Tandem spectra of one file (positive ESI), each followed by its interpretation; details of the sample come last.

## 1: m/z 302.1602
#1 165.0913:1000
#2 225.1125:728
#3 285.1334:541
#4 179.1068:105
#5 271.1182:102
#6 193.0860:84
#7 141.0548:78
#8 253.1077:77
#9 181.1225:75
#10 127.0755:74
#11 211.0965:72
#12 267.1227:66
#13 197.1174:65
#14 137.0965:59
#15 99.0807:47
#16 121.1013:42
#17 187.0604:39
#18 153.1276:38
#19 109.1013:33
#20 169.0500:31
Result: Ion C14H24NO6+, likely [M+NH4]+ of C14H20O6; structure open. tR 530 s.
Peaks: m/z 285.1334 C14H21O6+ (loss of NH3); m/z 271.1182 C13H19O6+ (loss of CH5N); m/z 267.1227 C14H19O5+ (loss of H2O + NH3); m/z 253.1077 C13H17O5+ (loss of CH7NO); m/z 225.1125 C12H17O4+ (loss of C2H7NO2); m/z 211.0965 C11H15O4+ (loss of C3H9NO2); m/z 197.1174 C11H17O3+ (loss of C3H7NO3); m/z 193.0860 C11H13O3+ (loss of C3H11NO3); m/z 181.1225 C11H17O2+ (loss of C3H7NO4); m/z 179.1068 C11H15O2+ (loss of C3H9NO4); m/z 165.0913 C10H13O2+ (loss of C4H11NO4); m/z 141.0548 C7H9O3+ (loss of C7H15NO3); m/z 137.0965 C9H13O+ (loss of C5H11NO5); m/z 127.0755 C7H11O2+ (loss of C7H13NO4); m/z 121.1013 C9H13+ (loss of C5H11NO6); m/z 99.0807 C6H11O+

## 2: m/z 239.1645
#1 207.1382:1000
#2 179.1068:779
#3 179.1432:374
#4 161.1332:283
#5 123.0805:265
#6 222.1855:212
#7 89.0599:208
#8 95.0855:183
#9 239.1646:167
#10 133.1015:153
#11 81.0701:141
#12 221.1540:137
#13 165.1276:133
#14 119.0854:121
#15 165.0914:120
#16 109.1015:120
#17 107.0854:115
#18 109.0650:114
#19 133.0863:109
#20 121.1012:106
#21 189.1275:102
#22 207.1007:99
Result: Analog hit: Methyl jasmonate | CCC=CCC1C(=O)CCC1CC(=O)OC | [M+H]+ | delta +14.0157 | +CH2. Formula C14H22O3, [M+H]+. Treat the relationship as a lead only. tR 561 s.
Peaks: m/z 239.1646 C14H23O3+ precursor; m/z 221.1540 C14H21O2+ (loss of H2O); m/z 207.1382 C13H19O2+ (loss of CH4O); m/z 189.1275 C13H17O+ (loss of CH6O2); m/z 179.1432 C12H19O+ (loss of C2H4O2); m/z 179.1068 C11H15O2+ (loss of C3H8O); m/z 165.1276 C11H17O+ (loss of C3H6O2); m/z 165.0914 C10H13O2+ (loss of C4H10O); m/z 161.1332 C12H17+ (loss of C2H6O3); m/z 133.1015 C10H13+ (loss of C4H10O3); m/z 123.0805 C8H11O+ (loss of C6H12O2); m/z 121.1012 C9H13+ (loss of C5H10O3); m/z 119.0854 C9H11+ (loss of C5H12O3); m/z 109.1015 C8H13+ (loss of C6H10O3); m/z 109.0650 C7H9O+ (loss of C7H14O2); m/z 107.0854 C8H11+ (loss of C6H12O3); m/z 95.0855 C7H11+ (loss of C7H12O3); m/z 81.0701 C6H9+ (loss of C8H14O3)

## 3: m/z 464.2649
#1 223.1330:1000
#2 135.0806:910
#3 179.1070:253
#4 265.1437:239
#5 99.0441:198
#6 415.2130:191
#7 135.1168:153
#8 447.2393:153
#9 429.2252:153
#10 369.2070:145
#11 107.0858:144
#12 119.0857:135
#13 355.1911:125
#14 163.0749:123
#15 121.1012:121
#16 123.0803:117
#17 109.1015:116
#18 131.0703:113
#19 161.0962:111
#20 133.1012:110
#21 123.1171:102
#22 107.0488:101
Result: Ion C25H38NO7+, likely [M+NH4]+ of C25H34O7; structure open. tR 573 s.
Peaks: m/z 447.2393 C25H35O7+ (loss of NH3); m/z 415.2130 C24H31O6+ (loss of CH7NO); m/z 369.2070 C23H29O4+ (loss of C2H9NO3); m/z 355.1911 C22H27O4+ (loss of C3H11NO3); m/z 265.1437 C15H21O4+ (loss of C10H17NO3); m/z 223.1330 C13H19O3+; m/z 179.1070 C11H15O2+; m/z 163.0749 C10H11O2+; m/z 161.0962 C11H13O+; m/z 135.1168 C10H15+; m/z 135.0806 C9H11O+; m/z 133.1012 C10H13+; m/z 131.0703 C6H11O3+; m/z 123.1171 C9H15+; m/z 123.0803 C8H11O+; m/z 121.1012 C9H13+; m/z 119.0857 C9H11+; m/z 109.1015 C8H13+; m/z 107.0858 C8H11+; m/z 107.0488 C7H7O+; m/z 99.0441 C5H7O2+
Ranked candidates for C25H34O7 [M+NH4]+: Atranone B, COC1=C(C(C)C)C2CC=C(C)C3OC(C)(O)C4C(=O)OC(=C(C)CCC2(C)OC1=O)C34 (0.15); COCC(O)COc1ccc(C(C)(C)c2ccc(OCC(COC)OC(C)=O)cc2)cc1 (in silico) (0.07); none of these (0.78)

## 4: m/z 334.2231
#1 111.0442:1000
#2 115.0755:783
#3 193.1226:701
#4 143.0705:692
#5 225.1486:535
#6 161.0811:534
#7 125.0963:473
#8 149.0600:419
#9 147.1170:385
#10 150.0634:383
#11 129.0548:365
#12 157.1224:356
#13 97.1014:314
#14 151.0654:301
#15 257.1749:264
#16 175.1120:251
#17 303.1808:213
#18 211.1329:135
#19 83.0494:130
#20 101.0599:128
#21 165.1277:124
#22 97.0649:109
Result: Ion C16H32NO6+, likely [M+NH4]+ of C16H28O6; structure open. tR 588 s.
Peaks: m/z 303.1808 C15H27O6+ (loss of CH5N); m/z 257.1749 C14H25O4+ (loss of C2H7NO2); m/z 225.1486 C13H21O3+ (loss of C3H11NO3); m/z 175.1120 C12H15O+ (loss of C4H17NO5); m/z 165.1277 C11H17O+ (loss of C5H15NO5); m/z 161.0811 C7H13O4+ (loss of C9H19NO2); m/z 157.1224 C9H17O2+ (loss of C7H15NO4); m/z 149.0600 C9H9O2+ (loss of C7H23NO4); m/z 147.1170 C11H15+ (loss of C5H17NO6); m/z 143.0705 C7H11O3+ (loss of C9H21NO3); m/z 129.0548 C6H9O3+; m/z 125.0963 C8H13O+; m/z 115.0755 C6H11O2+; m/z 111.0442 C6H7O2+; m/z 101.0599 C5H9O2+; m/z 97.1014 C7H13+; m/z 97.0649 C6H9O+; m/z 83.0494 C5H7O+

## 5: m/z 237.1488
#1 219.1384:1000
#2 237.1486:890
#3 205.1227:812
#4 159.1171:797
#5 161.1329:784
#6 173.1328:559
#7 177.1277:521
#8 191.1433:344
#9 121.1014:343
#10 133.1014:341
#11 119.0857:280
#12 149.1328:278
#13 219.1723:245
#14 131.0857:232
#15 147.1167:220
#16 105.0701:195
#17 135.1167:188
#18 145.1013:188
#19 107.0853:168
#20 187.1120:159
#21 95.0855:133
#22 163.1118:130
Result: Level 3: related to the [M+H]+ ion of Damsin, C=C1C(=O)OC2C1CCC(C)C1CCC(=O)C12C, with -C (-12.0000 Da). So [M+H]+ of C14H20O3. The scaffold is a hypothesis. tR 563 s.
Peaks: m/z 237.1486 C14H21O3+ precursor; m/z 219.1384 C14H19O2+ (loss of H2O); m/z 191.1433 C13H19O+ (loss of CH2O2); m/z 187.1120 C13H15O+ (loss of CH6O2); m/z 177.1277 C12H17O+ (loss of C2H4O2); m/z 173.1328 C13H17+ (loss of CH2O2 + H2O); m/z 163.1118 C11H15O+ (loss of C3H6O2); m/z 161.1329 C12H17+ (loss of C2H4O3); m/z 159.1171 C12H15+ (loss of C2H6O3); m/z 149.1328 C11H17+ (loss of C3H4O3); m/z 147.1167 C11H15+ (loss of C3H6O3); m/z 145.1013 C11H13+ (loss of C3H8O3); m/z 135.1167 C10H15+ (loss of C4H6O3); m/z 133.1014 C10H13+ (loss of C4H8O3); m/z 131.0857 C10H11+ (loss of C4H10O3); m/z 121.1014 C9H13+ (loss of C5H8O3); m/z 119.0857 C9H11+ (loss of C5H10O3); m/z 107.0853 C8H11+ (loss of C6H10O3); m/z 105.0701 C8H9+ (loss of C6H12O3); m/z 95.0855 C7H11+ (loss of C7H10O3)

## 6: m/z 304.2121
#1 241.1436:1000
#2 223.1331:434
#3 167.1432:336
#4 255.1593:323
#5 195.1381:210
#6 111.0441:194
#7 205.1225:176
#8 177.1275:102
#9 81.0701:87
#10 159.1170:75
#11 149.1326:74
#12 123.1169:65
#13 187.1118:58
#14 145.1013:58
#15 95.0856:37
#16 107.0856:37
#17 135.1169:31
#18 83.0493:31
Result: Ion formula C15H30NO5+; adduct and structure open. tR 576 s.
Peaks: m/z 255.1593 C14H23O4+ (loss of CH7NO); m/z 241.1436 C13H21O4+ (loss of C2H9NO); m/z 223.1331 C13H19O3+ (loss of C2H11NO2); m/z 205.1225 C13H17O2+ (loss of C2H13NO3); m/z 195.1381 C12H19O2+ (loss of C3H11NO3); m/z 187.1118 C13H15O+ (loss of C2H15NO4); m/z 177.1275 C12H17O+ (loss of C3H13NO4); m/z 167.1432 C11H19O+ (loss of C4H11NO4); m/z 159.1170 C12H15+ (loss of C3H15NO5); m/z 149.1326 C11H17+ (loss of C4H13NO5); m/z 145.1013 C11H13+ (loss of C4H17NO5); m/z 123.1169 C9H15+ (loss of C6H15NO5); m/z 111.0441 C6H7O2+ (loss of C9H23NO3); m/z 81.0701 C6H9+

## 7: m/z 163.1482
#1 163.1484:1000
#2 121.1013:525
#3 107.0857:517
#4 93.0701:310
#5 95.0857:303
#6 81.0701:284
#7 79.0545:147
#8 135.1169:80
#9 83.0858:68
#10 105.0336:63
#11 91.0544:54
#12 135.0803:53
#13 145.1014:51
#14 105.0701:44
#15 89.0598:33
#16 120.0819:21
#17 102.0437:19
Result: Ion formula C12H19+; adduct and structure open. May be an in-source fragment. tR 537 s.
Peaks: m/z 163.1484 C12H19+ precursor; m/z 135.1169 C10H15+ (loss of C2H4); m/z 121.1013 C9H13+ (loss of C3H6); m/z 107.0857 C8H11+ (loss of C4H8); m/z 105.0701 C8H9+ (loss of C4H10); m/z 95.0857 C7H11+ (loss of C5H8); m/z 93.0701 C7H9+ (loss of C5H10); m/z 91.0544 C7H7+ (loss of C5H12); m/z 83.0858 C6H11+ (loss of C6H8); m/z 81.0701 C6H9+ (loss of C6H10); m/z 79.0545 C6H7+ (loss of C6H12)

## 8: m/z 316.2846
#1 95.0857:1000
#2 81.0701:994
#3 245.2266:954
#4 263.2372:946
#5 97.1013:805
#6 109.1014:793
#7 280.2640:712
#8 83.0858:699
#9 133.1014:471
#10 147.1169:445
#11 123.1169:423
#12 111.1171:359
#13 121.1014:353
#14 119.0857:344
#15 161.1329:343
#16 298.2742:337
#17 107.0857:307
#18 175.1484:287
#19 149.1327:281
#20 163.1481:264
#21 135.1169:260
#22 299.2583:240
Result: Ion formula C18H38NO3+; adduct and structure open. tR 553 s.
Peaks: m/z 299.2583 C18H35O3+ (loss of NH3); m/z 298.2742 C18H36NO2+ (loss of H2O); m/z 280.2640 C18H34NO+ (loss of 2 H2O); m/z 263.2372 C18H31O+ (loss of 2 H2O + NH3); m/z 245.2266 C18H29+ (loss of H9NO3); m/z 163.1481 C12H19+ (loss of C6H19NO3); m/z 161.1329 C12H17+ (loss of C6H21NO3); m/z 149.1327 C11H17+ (loss of C7H21NO3); m/z 147.1169 C11H15+ (loss of C7H23NO3); m/z 135.1169 C10H15+ (loss of C8H23NO3); m/z 133.1014 C10H13+ (loss of C8H25NO3); m/z 123.1169 C9H15+ (loss of C9H23NO3); m/z 121.1014 C9H13+ (loss of C9H25NO3); m/z 119.0857 C9H11+ (loss of C9H27NO3); m/z 111.1171 C8H15+; m/z 109.1014 C8H13+; m/z 107.0857 C8H11+; m/z 97.1013 C7H13+; m/z 95.0857 C7H11+; m/z 83.0858 C6H11+; m/z 81.0701 C6H9+

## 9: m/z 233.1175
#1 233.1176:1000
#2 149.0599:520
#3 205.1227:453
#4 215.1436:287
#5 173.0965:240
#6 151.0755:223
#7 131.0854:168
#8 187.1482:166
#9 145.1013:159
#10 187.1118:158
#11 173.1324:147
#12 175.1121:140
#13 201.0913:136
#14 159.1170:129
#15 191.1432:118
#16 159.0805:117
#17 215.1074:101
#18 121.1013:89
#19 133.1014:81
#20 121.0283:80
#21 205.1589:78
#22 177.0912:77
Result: Ion formula C14H17O3+; adduct and structure open. tR 575 s.
Peaks: m/z 233.1176 C14H17O3+ precursor; m/z 215.1074 C14H15O2+ (loss of H2O); m/z 205.1227 C13H17O2+ (loss of CO); m/z 201.0913 C13H13O2+ (loss of CH4O); m/z 187.1118 C13H15O+ (loss of CH2O2); m/z 177.0912 C11H13O2+ (loss of C3H4O); m/z 175.1121 C12H15O+ (loss of C2H2O2); m/z 173.0965 C12H13O+ (loss of C2H4O2); m/z 159.1170 C12H15+ (loss of C2H2O3); m/z 159.0805 C11H11O+ (loss of C3H6O2); m/z 151.0755 C9H11O2+ (loss of C5H6O); m/z 149.0599 C9H9O2+ (loss of C5H8O); m/z 145.1013 C11H13+ (loss of C3H4O3); m/z 133.1014 C10H13+ (loss of C4H4O3); m/z 131.0854 C10H11+ (loss of C4H6O3); m/z 121.1013 C9H13+ (loss of C5H4O3); m/z 121.0283 C7H5O2+ (loss of C7H12O)

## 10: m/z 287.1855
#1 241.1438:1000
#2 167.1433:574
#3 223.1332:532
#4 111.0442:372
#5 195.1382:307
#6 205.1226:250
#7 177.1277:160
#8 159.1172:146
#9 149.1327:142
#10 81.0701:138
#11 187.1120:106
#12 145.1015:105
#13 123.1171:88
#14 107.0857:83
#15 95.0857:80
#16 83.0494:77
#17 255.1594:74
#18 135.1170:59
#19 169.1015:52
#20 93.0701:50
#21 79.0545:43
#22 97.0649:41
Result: Ion C15H27O5+, likely [M+H]+ of C15H26O5; structure open. tR 576 s.
Peaks: m/z 255.1594 C14H23O4+ (loss of CH4O); m/z 241.1438 C13H21O4+ (loss of C2H6O); m/z 223.1332 C13H19O3+ (loss of C2H8O2); m/z 205.1226 C13H17O2+ (loss of C2H10O3); m/z 195.1382 C12H19O2+ (loss of C3H8O3); m/z 187.1120 C13H15O+ (loss of C2H12O4); m/z 177.1277 C12H17O+ (loss of C3H10O4); m/z 169.1015 C13H13+ (loss of C2H14O5); m/z 167.1433 C11H19O+ (loss of C4H8O4); m/z 159.1172 C12H15+ (loss of C3H12O5); m/z 149.1327 C11H17+ (loss of C4H10O5); m/z 145.1015 C11H13+ (loss of C4H14O5); m/z 135.1170 C10H15+ (loss of C5H12O5); m/z 123.1171 C9H15+ (loss of C6H12O5); m/z 111.0442 C6H7O2+ (loss of C9H20O3); m/z 107.0857 C8H11+ (loss of C7H16O5); m/z 97.0649 C6H9O+ (loss of C9H18O4); m/z 95.0857 C7H11+ (loss of C8H16O5); m/z 93.0701 C7H9+ (loss of C8H18O5); m/z 83.0494 C5H7O+; m/z 81.0701 C6H9+; m/z 79.0545 C6H7+

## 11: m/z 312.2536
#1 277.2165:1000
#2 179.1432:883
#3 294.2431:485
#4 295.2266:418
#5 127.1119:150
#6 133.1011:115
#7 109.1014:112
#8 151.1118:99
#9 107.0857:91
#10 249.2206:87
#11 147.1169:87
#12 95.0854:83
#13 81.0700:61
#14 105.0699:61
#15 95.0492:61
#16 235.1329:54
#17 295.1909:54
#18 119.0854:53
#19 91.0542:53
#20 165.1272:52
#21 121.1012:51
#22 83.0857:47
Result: Ion formula C18H34NO3+; adduct and structure open. tR 574 s.
Peaks: m/z 295.2266 C18H31O3+ (loss of NH3); m/z 294.2431 C18H32NO2+ (loss of H2O); m/z 277.2165 C18H29O2+ (loss of H2O + NH3); m/z 179.1432 C12H19O+ (loss of C6H15NO2); m/z 165.1272 C11H17O+ (loss of C7H17NO2); m/z 151.1118 C10H15O+ (loss of C8H19NO2); m/z 147.1169 C11H15+ (loss of C7H19NO3); m/z 133.1011 C10H13+ (loss of C8H21NO3); m/z 127.1119 C8H15O+ (loss of C10H19NO2); m/z 121.1012 C9H13+ (loss of C9H21NO3); m/z 119.0854 C9H11+ (loss of C9H23NO3); m/z 109.1014 C8H13+; m/z 107.0857 C8H11+; m/z 105.0699 C8H9+; m/z 95.0854 C7H11+; m/z 95.0492 C6H7O+; m/z 91.0542 C7H7+; m/z 83.0857 C6H11+; m/z 81.0700 C6H9+

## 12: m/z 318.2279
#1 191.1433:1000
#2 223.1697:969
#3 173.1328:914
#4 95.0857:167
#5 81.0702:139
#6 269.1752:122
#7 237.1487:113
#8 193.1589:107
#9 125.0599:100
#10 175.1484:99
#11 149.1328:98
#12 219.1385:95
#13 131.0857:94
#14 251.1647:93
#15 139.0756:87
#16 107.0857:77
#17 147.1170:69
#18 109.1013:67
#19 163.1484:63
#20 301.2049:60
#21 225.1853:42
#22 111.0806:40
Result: Ion formula C16H32NO5+; adduct and structure open. tR 577 s.
Peaks: m/z 269.1752 C15H25O4+ (loss of CH7NO); m/z 251.1647 C15H23O3+ (loss of CH9NO2); m/z 237.1487 C14H21O3+ (loss of C2H11NO2); m/z 225.1853 C14H25O2+ (loss of C2H7NO3); m/z 223.1697 C14H23O2+ (loss of C2H9NO3); m/z 219.1385 C14H19O2+ (loss of C2H13NO3); m/z 193.1589 C13H21O+ (loss of C3H11NO4); m/z 191.1433 C13H19O+ (loss of C3H13NO4); m/z 175.1484 C13H19+ (loss of C3H13NO5); m/z 173.1328 C13H17+ (loss of C3H15NO5); m/z 163.1484 C12H19+ (loss of C4H13NO5); m/z 149.1328 C11H17+ (loss of C5H15NO5); m/z 147.1170 C11H15+ (loss of C5H17NO5); m/z 139.0756 C8H11O2+ (loss of C8H21NO3); m/z 131.0857 C10H11+ (loss of C6H21NO5); m/z 125.0599 C7H9O2+ (loss of C9H23NO3); m/z 111.0806 C7H11O+; m/z 109.1013 C8H13+; m/z 107.0857 C8H11+; m/z 95.0857 C7H11+; m/z 81.0702 C6H9+

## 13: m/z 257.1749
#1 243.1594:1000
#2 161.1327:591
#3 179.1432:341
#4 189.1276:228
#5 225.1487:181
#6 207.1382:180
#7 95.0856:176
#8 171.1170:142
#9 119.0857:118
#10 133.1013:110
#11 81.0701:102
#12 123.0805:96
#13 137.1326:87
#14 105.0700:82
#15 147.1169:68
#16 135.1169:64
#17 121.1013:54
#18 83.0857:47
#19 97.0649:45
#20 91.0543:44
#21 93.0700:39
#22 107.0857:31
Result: Ion formula C14H25O4+; adduct and structure open. tR 569 s.
Peaks: m/z 243.1594 C13H23O4+ (loss of CH2); m/z 225.1487 C13H21O3+ (loss of CH4O); m/z 207.1382 C13H19O2+ (loss of CH6O2); m/z 189.1276 C13H17O+ (loss of CH8O3); m/z 179.1432 C12H19O+ (loss of C2H6O3); m/z 171.1170 C13H15+ (loss of CH10O4); m/z 161.1327 C12H17+ (loss of C2H8O4); m/z 147.1169 C11H15+ (loss of C3H10O4); m/z 137.1326 C10H17+ (loss of C4H8O4); m/z 135.1169 C10H15+ (loss of C4H10O4); m/z 133.1013 C10H13+ (loss of C4H12O4); m/z 123.0805 C8H11O+ (loss of C6H14O3); m/z 121.1013 C9H13+ (loss of C5H12O4); m/z 119.0857 C9H11+ (loss of C5H14O4); m/z 105.0700 C8H9+ (loss of C6H16O4); m/z 97.0649 C6H9O+ (loss of C8H16O3); m/z 95.0856 C7H11+ (loss of C7H14O4); m/z 91.0543 C7H7+ (loss of C7H18O4); m/z 83.0857 C6H11+ (loss of C8H14O4); m/z 81.0701 C6H9+ (loss of C8H16O4)

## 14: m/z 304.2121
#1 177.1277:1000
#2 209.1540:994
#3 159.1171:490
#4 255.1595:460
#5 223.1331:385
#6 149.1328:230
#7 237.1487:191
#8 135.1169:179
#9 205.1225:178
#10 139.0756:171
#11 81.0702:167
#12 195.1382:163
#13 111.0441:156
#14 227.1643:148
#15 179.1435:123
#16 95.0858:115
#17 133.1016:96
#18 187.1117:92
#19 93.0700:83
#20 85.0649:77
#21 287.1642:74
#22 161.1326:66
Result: Ion formula C15H30NO5+; adduct and structure open. tR 554 s.
Peaks: m/z 255.1595 C14H23O4+ (loss of CH7NO); m/z 237.1487 C14H21O3+ (loss of CH9NO2); m/z 227.1643 C13H23O3+ (loss of C2H7NO2); m/z 223.1331 C13H19O3+ (loss of C2H11NO2); m/z 209.1540 C13H21O2+ (loss of C2H9NO3); m/z 205.1225 C13H17O2+ (loss of C2H13NO3); m/z 195.1382 C12H19O2+ (loss of C3H11NO3); m/z 187.1117 C13H15O+ (loss of C2H15NO4); m/z 179.1435 C12H19O+ (loss of C3H11NO4); m/z 177.1277 C12H17O+ (loss of C3H13NO4); m/z 161.1326 C12H17+ (loss of C3H13NO5); m/z 159.1171 C12H15+ (loss of C3H15NO5); m/z 149.1328 C11H17+ (loss of C4H13NO5); m/z 139.0756 C8H11O2+ (loss of C7H19NO3); m/z 135.1169 C10H15+ (loss of C5H15NO5); m/z 133.1016 C10H13+ (loss of C5H17NO5); m/z 111.0441 C6H7O2+ (loss of C9H23NO3); m/z 95.0858 C7H11+; m/z 93.0700 C7H9+; m/z 85.0649 C5H9O+; m/z 81.0702 C6H9+

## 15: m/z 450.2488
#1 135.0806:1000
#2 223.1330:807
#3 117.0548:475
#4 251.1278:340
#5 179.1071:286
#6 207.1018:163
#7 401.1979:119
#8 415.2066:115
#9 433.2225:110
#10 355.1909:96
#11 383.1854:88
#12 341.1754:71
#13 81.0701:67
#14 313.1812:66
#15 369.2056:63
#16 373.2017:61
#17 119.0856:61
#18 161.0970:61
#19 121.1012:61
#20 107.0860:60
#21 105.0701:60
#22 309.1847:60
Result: Ion C24H36NO7+, likely [M+NH4]+ of C24H32O7; structure open. tR 562 s.
Peaks: m/z 433.2225 C24H33O7+ (loss of NH3); m/z 383.1854 C23H27O5+ (loss of CH9NO2); m/z 373.2017 C22H29O5+ (loss of C2H7NO2); m/z 369.2056 C23H29O4+ (loss of CH7NO3); m/z 355.1909 C22H27O4+ (loss of C2H9NO3); m/z 341.1754 C21H25O4+ (loss of C3H11NO3); m/z 313.1812 C20H25O3+ (loss of C4H11NO4); m/z 309.1847 C21H25O2+ (loss of C3H11NO5); m/z 251.1278 C14H19O4+ (loss of C10H17NO3); m/z 223.1330 C13H19O3+; m/z 207.1018 C12H15O3+; m/z 179.1071 C11H15O2+; m/z 161.0970 C11H13O+; m/z 135.0806 C9H11O+; m/z 121.1012 C9H13+; m/z 119.0856 C9H11+; m/z 117.0548 C5H9O3+; m/z 107.0860 C8H11+; m/z 105.0701 C8H9+; m/z 81.0701 C6H9+

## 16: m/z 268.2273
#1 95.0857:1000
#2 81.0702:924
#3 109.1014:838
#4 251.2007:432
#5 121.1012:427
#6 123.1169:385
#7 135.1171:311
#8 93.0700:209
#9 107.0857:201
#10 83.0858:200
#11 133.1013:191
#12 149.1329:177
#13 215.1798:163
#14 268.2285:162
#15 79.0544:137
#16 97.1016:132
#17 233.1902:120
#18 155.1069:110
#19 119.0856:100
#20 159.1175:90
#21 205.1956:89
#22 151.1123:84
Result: Ion formula C16H30NO2+; adduct and structure open. tR 577 s.
Peaks: m/z 268.2285 C16H30NO2+ precursor; m/z 251.2007 C16H27O2+ (loss of NH3); m/z 233.1902 C16H25O+ (loss of H2O + NH3); m/z 215.1798 C16H23+ (loss of 2 H2O + NH3); m/z 205.1956 C15H25+ (loss of CH5NO2); m/z 155.1069 C9H15O2+ (loss of C7H15N); m/z 151.1123 C10H15O+ (loss of C6H15NO); m/z 149.1329 C11H17+ (loss of C5H13NO2); m/z 135.1171 C10H15+ (loss of C6H15NO2); m/z 133.1013 C10H13+ (loss of C6H17NO2); m/z 123.1169 C9H15+ (loss of C7H15NO2); m/z 121.1012 C9H13+ (loss of C7H17NO2); m/z 119.0856 C9H11+ (loss of C7H19NO2); m/z 109.1014 C8H13+ (loss of C8H17NO2); m/z 107.0857 C8H11+ (loss of C8H19NO2); m/z 97.1016 C7H13+ (loss of C9H17NO2); m/z 95.0857 C7H11+ (loss of C9H19NO2); m/z 93.0700 C7H9+ (loss of C9H21NO2); m/z 83.0858 C6H11+ (loss of C10H19NO2); m/z 81.0702 C6H9+ (loss of C10H21NO2); m/z 79.0544 C6H7+ (loss of C10H23NO2)

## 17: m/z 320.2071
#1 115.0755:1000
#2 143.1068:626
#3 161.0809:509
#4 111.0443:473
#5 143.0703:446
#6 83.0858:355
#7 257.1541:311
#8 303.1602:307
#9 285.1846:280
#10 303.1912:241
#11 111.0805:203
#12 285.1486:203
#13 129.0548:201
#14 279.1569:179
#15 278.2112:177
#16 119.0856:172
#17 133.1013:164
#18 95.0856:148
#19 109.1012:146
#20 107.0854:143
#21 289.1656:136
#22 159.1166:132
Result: Ion C15H30NO6+, likely [M+NH4]+ of C15H26O6; structure open. tR 569 s.
Peaks: m/z 289.1656 C14H25O6+ (loss of CH5N); m/z 161.0809 C7H13O4+ (loss of C8H17NO2); m/z 159.1166 C12H15+ (loss of C3H15NO6); m/z 143.1068 C8H15O2+ (loss of C7H15NO4); m/z 143.0703 C7H11O3+ (loss of C8H19NO3); m/z 133.1013 C10H13+ (loss of C5H17NO6); m/z 129.0548 C6H9O3+ (loss of C9H21NO3); m/z 119.0856 C9H11+; m/z 115.0755 C6H11O2+; m/z 111.0805 C7H11O+; m/z 111.0443 C6H7O2+; m/z 109.1012 C8H13+; m/z 107.0854 C8H11+; m/z 95.0856 C7H11+; m/z 83.0858 C6H11+

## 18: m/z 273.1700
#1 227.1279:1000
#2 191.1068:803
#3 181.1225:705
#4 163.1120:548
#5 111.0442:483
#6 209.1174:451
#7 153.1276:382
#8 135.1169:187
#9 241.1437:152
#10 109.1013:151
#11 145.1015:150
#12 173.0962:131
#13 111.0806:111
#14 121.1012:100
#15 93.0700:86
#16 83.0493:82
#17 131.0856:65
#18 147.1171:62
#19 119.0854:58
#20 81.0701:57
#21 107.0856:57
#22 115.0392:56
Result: Ion C14H25O5+, likely [M+H]+ of C14H24O5; structure open. tR 543 s.
Peaks: m/z 241.1437 C13H21O4+ (loss of CH4O); m/z 227.1279 C12H19O4+ (loss of C2H6O); m/z 209.1174 C12H17O3+ (loss of C2H8O2); m/z 191.1068 C12H15O2+ (loss of C2H10O3); m/z 181.1225 C11H17O2+ (loss of C3H8O3); m/z 173.0962 C12H13O+ (loss of C2H12O4); m/z 163.1120 C11H15O+ (loss of C3H10O4); m/z 153.1276 C10H17O+ (loss of C4H8O4); m/z 147.1171 C11H15+ (loss of C3H10O5); m/z 145.1015 C11H13+ (loss of C3H12O5); m/z 135.1169 C10H15+ (loss of C4H10O5); m/z 131.0856 C10H11+ (loss of C4H14O5); m/z 121.1012 C9H13+ (loss of C5H12O5); m/z 119.0854 C9H11+ (loss of C5H14O5); m/z 115.0392 C5H7O3+ (loss of C9H18O2); m/z 111.0806 C7H11O+ (loss of C7H14O4); m/z 111.0442 C6H7O2+ (loss of C8H18O3); m/z 109.1013 C8H13+ (loss of C6H12O5); m/z 107.0856 C8H11+ (loss of C6H14O5); m/z 93.0700 C7H9+ (loss of C7H16O5); m/z 83.0493 C5H7O+ (loss of C9H18O4); m/z 81.0701 C6H9+ (loss of C8H16O5)

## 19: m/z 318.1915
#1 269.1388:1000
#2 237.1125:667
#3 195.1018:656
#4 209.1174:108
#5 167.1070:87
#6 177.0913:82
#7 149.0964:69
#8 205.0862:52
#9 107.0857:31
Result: Ion C15H28NO6+, likely [M+NH4]+ of C15H24O6; structure open. tR 539 s.
Peaks: m/z 269.1388 C14H21O5+ (loss of CH7NO); m/z 237.1125 C13H17O4+ (loss of C2H11NO2); m/z 209.1174 C12H17O3+ (loss of C3H11NO3); m/z 205.0862 C12H13O3+ (loss of C3H15NO3); m/z 167.1070 C10H15O2+ (loss of C5H13NO4); m/z 149.0964 C10H13O+ (loss of C5H15NO5)

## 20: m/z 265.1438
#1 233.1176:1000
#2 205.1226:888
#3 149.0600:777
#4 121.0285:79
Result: Ion formula C15H21O4+; adduct and structure open. tR 575 s.
Peaks: m/z 233.1176 C14H17O3+ (loss of CH4O); m/z 205.1226 C13H17O2+ (loss of C2H4O2); m/z 149.0600 C9H9O2+ (loss of C6H12O2); m/z 121.0285 C7H5O2+ (loss of C8H16O2)

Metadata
Source given for the study: Ocean Environmental Samples
Mass spectrometer: Q Exactive
Method: Q Exactive
Data set: 220420 EcoHABMBARI0421 EnvMetabOrbi
Accession: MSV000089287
